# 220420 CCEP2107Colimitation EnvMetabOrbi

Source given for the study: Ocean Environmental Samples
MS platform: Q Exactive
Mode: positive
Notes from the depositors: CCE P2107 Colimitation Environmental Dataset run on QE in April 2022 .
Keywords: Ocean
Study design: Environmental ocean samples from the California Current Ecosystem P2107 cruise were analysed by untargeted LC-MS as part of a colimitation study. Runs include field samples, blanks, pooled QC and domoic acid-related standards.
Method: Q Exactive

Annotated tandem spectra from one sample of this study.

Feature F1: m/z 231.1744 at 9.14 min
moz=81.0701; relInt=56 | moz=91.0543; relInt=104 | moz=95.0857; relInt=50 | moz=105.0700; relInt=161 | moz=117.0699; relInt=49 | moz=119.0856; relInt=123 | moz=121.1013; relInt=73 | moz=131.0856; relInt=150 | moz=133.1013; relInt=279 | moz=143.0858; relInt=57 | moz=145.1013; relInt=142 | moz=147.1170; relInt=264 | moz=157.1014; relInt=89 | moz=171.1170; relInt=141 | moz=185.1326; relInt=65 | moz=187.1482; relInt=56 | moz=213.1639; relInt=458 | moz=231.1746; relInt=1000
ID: Composition C16H23O+; not identified further.
Assigned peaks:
- 81.0701 C6H9+
- 91.0543 C7H7+
- 95.0857 C7H11+
- 105.0700 C8H9+
- 117.0699 C9H9+
- 119.0856 C9H11+
- 121.1013 C9H13+
- 131.0856 C10H11+
- 133.1013 C10H13+ (C6H10O lost)
- 143.0858 C11H11+ (C5H12O lost)
- 145.1013 C11H13+ (C5H10O lost)
- 147.1170 C11H15+ (C5H8O lost)
- 157.1014 C12H13+ (C4H10O lost)
- 171.1170 C13H15+ (C3H8O lost)
- 185.1326 C14H17+ (C2H6O lost)
- 187.1482 C14H19+ (C2H4O lost)
- 213.1639 C16H21+ (H2O lost)
- 231.1746 precursor

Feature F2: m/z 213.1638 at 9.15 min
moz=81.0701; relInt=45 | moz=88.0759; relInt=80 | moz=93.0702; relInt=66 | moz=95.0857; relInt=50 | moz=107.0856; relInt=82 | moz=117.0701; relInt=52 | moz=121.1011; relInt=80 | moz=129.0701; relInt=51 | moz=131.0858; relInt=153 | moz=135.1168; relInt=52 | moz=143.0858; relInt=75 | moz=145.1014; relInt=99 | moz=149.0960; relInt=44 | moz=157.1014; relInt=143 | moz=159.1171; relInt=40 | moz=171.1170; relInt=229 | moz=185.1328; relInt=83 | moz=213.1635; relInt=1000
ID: Composition C16H21+; not identified further.
Assigned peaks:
- 81.0701 C6H9+
- 93.0702 C7H9+
- 95.0857 C7H11+
- 107.0856 C8H11+
- 117.0701 C9H9+ (C7H12 lost)
- 121.1011 C9H13+ (C7H8 lost)
- 129.0701 C10H9+ (C6H12 lost)
- 131.0858 C10H11+ (C6H10 lost)
- 135.1168 C10H15+ (C6H6 lost)
- 143.0858 C11H11+ (C5H10 lost)
- 145.1014 C11H13+ (C5H8 lost)
- 157.1014 C12H13+ (C4H8 lost)
- 159.1171 C12H15+ (C4H6 lost)
- 171.1170 C13H15+ (C3H6 lost)
- 185.1328 C14H17+ (C2H4 lost)
- 213.1635 precursor

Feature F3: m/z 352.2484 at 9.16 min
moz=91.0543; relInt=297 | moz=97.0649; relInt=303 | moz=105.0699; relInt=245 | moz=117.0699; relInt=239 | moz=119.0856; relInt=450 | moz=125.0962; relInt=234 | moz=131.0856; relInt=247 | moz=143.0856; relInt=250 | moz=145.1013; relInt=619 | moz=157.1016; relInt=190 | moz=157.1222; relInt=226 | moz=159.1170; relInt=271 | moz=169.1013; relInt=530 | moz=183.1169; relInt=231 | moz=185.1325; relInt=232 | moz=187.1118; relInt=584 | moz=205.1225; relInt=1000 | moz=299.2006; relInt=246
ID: Ion C20H34NO4+, likely [M+NH4]+ of C20H30O4; structure open.
Assigned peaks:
- 91.0543 C7H7+
- 97.0649 C6H9O+
- 105.0699 C8H9+
- 117.0699 C9H9+
- 119.0856 C9H11+
- 125.0962 C8H13O+
- 131.0856 C10H11+
- 143.0856 C11H11+
- 145.1013 C11H13+
- 157.1016 C12H13+
- 157.1222 C9H17O2+
- 159.1170 C12H15+
- 169.1013 C13H13+
- 183.1169 C14H15+
- 185.1325 C14H17+
- 187.1118 C13H15O+
- 205.1225 C13H17O2+
- 299.2006 C20H27O2+ (2 H2O + NH3 lost)

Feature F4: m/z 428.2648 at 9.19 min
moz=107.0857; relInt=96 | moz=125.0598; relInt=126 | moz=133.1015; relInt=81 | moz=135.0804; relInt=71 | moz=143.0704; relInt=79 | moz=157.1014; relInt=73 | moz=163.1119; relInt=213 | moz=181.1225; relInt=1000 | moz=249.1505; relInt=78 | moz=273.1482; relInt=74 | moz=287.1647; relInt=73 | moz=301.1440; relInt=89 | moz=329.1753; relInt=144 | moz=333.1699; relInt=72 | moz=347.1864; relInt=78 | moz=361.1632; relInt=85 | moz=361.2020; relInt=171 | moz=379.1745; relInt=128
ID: Ion C22H38NO7+, likely [M+NH4]+ of C22H34O7; structure open.
Assigned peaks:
- 107.0857 C8H11+
- 125.0598 C7H9O2+
- 133.1015 C10H13+
- 135.0804 C9H11O+
- 143.0704 C7H11O3+
- 157.1014 C12H13+
- 163.1119 C11H15O+
- 181.1225 C11H17O2+
- 329.1753 C20H25O4+ (C2H13NO3 lost)
- 333.1699 C19H25O5+ (C3H13NO2 lost)
- 347.1864 C20H27O5+ (C2H11NO2 lost)
- 361.2020 C21H29O5+ (CH9NO2 lost)

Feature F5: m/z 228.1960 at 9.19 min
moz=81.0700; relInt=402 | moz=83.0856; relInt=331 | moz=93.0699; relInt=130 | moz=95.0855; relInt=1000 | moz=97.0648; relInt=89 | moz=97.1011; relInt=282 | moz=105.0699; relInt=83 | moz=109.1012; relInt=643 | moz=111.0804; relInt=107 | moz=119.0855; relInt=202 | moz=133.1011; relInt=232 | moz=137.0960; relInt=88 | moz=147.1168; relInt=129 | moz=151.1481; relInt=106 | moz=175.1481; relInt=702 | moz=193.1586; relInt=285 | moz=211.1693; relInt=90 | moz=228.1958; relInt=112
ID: Composition C13H26NO2+; not identified further. Class: Fatty Acyls.
Assigned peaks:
- 81.0700 C6H9+
- 83.0856 C6H11+
- 93.0699 C7H9+
- 95.0855 C7H11+
- 97.0648 C6H9O+
- 97.1011 C7H13+
- 105.0699 C8H9+
- 109.1012 C8H13+
- 111.0804 C7H11O+
- 119.0855 C9H11+
- 133.1011 C10H13+ (C3H13NO2 lost)
- 147.1168 C11H15+ (C2H11NO2 lost)
- 151.1481 C11H19+ (C2H7NO2 lost)
- 175.1481 C13H19+ (2 H2O + NH3 lost)
- 193.1586 C13H21O+ (H2O + NH3 lost)
- 211.1693 C13H23O2+ (NH3 lost)
- 228.1958 precursor

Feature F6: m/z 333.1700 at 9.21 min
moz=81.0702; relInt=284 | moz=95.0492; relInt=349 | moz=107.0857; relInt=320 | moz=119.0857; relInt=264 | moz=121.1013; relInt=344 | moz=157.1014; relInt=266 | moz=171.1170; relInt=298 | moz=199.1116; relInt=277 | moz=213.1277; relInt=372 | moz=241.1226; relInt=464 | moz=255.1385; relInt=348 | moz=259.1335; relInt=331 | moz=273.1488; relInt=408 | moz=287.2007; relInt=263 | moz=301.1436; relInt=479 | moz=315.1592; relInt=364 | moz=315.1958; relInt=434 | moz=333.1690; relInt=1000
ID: Composition C19H25O5+; not identified further.
Assigned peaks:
- 81.0702 C6H9+
- 95.0492 C6H7O+
- 107.0857 C8H11+
- 119.0857 C9H11+
- 121.1013 C9H13+
- 157.1014 C12H13+
- 171.1170 C13H15+
- 199.1116 C14H15O+
- 213.1277 C15H17O+
- 241.1226 C16H17O2+ (C3H8O3 lost)
- 255.1385 C17H19O2+ (C2H6O3 lost)
- 259.1335 C16H19O3+ (C3H6O2 lost)
- 273.1488 C17H21O3+ (C2H4O2 lost)
- 301.1436 C18H21O4+ (CH4O lost)
- 315.1592 C19H23O4+ (H2O lost)
- 333.1690 precursor

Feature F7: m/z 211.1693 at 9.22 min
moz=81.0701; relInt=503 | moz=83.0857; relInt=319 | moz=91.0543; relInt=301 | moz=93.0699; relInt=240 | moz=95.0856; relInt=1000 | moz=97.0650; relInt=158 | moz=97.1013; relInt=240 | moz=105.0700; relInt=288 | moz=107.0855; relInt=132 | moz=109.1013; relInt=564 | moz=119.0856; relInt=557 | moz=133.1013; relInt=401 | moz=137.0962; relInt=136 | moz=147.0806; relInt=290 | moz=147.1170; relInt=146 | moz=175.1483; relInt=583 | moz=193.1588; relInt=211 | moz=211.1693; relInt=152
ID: Composition C13H23O2+; not identified further.
Assigned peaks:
- 81.0701 C6H9+
- 83.0857 C6H11+
- 91.0543 C7H7+
- 93.0699 C7H9+
- 95.0856 C7H11+
- 97.0650 C6H9O+
- 97.1013 C7H13+
- 105.0700 C8H9+
- 107.0855 C8H11+
- 109.1013 C8H13+
- 133.1013 C10H13+ (C3H10O2 lost)
- 137.0962 C9H13O+ (C4H10O lost)
- 147.1170 C11H15+ (C2H8O2 lost)
- 175.1483 C13H19+ (2 H2O lost)
- 193.1588 C13H21O+ (H2O lost)
- 211.1693 precursor

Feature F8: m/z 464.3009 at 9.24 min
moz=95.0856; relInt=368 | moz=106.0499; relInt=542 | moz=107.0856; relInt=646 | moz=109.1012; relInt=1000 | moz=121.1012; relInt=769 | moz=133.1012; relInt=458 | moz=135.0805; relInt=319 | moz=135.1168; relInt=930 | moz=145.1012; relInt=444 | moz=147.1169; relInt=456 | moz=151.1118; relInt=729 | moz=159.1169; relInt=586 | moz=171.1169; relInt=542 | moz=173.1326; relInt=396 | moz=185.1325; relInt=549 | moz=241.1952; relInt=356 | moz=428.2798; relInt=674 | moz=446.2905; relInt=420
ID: Composition C26H42NO6+; not identified further.
Assigned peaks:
- 95.0856 C7H11+
- 106.0499 C3H8NO3+
- 107.0856 C8H11+
- 109.1012 C8H13+
- 121.1012 C9H13+
- 133.1012 C10H13+
- 135.0805 C9H11O+
- 135.1168 C10H15+
- 145.1012 C11H13+
- 147.1169 C11H15+
- 151.1118 C10H15O+
- 159.1169 C12H15+
- 171.1169 C13H15+
- 173.1326 C13H17+
- 185.1325 C14H17+
- 241.1952 C18H25+
- 428.2798 C26H38NO4+ (2 H2O lost)
- 446.2905 C26H40NO5+ (H2O lost)
